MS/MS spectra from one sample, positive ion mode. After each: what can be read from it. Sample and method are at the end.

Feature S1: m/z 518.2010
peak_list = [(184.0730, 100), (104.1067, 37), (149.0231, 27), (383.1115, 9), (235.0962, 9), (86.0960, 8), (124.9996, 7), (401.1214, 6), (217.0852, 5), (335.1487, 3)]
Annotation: Precursor ion composition C26H32NO10+; no structure assigned. tR 1026 s.

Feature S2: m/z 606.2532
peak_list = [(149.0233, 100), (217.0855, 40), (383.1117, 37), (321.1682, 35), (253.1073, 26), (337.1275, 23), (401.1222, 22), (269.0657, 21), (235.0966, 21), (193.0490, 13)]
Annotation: Ion C30H40NO12+, likely [M+NH4]+ of C30H36O12; structure open. (p = 0.93). tR 1049 s.

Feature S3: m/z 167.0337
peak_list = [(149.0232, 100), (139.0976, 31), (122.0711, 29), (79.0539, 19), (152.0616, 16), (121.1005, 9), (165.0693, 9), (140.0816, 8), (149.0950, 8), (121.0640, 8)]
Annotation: Ion C8H7O4+, likely [M+H]+ of C8H6O4; structure open. (p = 0.98). tR 1083 s.
Structure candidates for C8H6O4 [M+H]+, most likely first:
0.30 Terephthalic acid, O=C(O)c1ccc(C(=O)O)cc1
0.04 Piperonylic Acid, O=C(O)c1ccc2c(c1)OCO2
0.66 other

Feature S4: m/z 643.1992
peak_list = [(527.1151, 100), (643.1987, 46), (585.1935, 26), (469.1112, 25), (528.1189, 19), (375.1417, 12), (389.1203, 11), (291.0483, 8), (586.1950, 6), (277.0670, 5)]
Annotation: Ion C30H36NaO14+, likely [M+Na]+ of C30H36O14; structure open. (p = 0.91). tR 859 s.

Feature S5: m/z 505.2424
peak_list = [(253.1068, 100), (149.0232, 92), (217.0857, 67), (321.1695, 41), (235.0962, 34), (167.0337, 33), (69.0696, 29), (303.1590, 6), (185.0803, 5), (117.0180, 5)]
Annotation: Best ion formula, uncertain: C27H37O9+. (p = 0.64). tR 1050 s.

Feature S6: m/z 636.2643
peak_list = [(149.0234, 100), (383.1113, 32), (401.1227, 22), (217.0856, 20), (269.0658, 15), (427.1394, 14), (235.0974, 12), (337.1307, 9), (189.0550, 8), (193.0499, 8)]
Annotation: Ion C31H42NO13+, likely [M+NH4]+ of C31H38O13; structure open. (p = 0.92). tR 1023 s.

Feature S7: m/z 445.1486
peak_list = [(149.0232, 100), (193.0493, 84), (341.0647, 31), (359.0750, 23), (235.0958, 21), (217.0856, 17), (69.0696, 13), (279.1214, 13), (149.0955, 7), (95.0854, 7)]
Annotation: Ion C23H25O9+, likely [M+H]+ of C23H24O9; structure open. (p = 0.84). tR 889 s.

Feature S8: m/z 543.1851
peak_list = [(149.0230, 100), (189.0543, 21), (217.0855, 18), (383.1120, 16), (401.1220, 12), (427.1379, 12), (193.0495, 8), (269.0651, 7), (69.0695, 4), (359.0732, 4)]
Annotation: Ion C28H31O11+, likely [M+H]+ of C28H30O11; structure open. (p = 0.74). tR 1024 s.

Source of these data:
Source given for the study: environmental samples
Mass spectrometer: Q Exactive
Preparation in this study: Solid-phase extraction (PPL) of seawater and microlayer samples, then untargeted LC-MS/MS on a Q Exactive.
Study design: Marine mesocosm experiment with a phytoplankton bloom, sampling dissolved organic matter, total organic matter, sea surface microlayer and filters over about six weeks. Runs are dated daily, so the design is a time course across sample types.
Setting: seaspray mesocosm
Extract: solid-phase extraction (PPL)
Material: dissolved organic matter
Title: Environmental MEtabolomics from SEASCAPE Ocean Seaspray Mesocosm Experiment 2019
Keywords: Environmental Metabolomics, Seaspray Aerosol, DOM, Dissolved Organic Matter, Exometabolome
MassIVE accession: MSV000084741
